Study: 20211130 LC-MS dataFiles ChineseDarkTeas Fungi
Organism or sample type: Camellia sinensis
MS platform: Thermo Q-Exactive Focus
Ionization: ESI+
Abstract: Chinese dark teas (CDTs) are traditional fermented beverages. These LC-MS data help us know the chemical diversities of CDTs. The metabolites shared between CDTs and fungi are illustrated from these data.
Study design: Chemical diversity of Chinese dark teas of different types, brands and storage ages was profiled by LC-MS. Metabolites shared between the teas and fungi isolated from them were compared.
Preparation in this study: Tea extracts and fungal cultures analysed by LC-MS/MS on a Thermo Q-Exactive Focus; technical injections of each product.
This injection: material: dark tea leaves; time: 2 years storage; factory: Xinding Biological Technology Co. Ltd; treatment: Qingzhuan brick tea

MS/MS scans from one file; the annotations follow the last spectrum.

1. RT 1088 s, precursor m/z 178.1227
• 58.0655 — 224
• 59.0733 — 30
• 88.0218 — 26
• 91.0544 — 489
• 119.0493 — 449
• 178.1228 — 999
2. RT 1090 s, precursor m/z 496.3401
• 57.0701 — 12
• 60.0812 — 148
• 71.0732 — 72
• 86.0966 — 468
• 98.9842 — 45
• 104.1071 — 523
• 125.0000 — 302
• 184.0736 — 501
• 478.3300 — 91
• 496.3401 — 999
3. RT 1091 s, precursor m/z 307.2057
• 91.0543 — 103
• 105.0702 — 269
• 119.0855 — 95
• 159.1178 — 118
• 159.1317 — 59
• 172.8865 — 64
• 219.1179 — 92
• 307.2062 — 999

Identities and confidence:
1 (178.1227): Ion formula C11H16NO+; adduct and structure open. Estimated probability 1.00.
Chance of each structure for C11H16NO [M]+: (3-formylphenyl)methyl-trimethylazanium, C[N+](C)(C)Cc1cccc(C=O)c1 (34%); (2-formylphenyl)methyl-trimethylazanium, C[N+](C)(C)Cc1ccccc1C=O (27%); trimethyl(phenacyl)azanium, C[N+](C)(C)CC(=O)c1ccccc1 (16%); (4-formylphenyl)methyl-trimethylazanium, C[N+](C)(C)Cc1ccc(C=O)cc1 (4%); none of these (19%)
2 (496.3401): Lipid: LPC 16:0 (C24H50NO7P, [M+H]+).
3 (307.2057): Ion formula C22H27O+; adduct and structure open. Estimated probability 0.98.
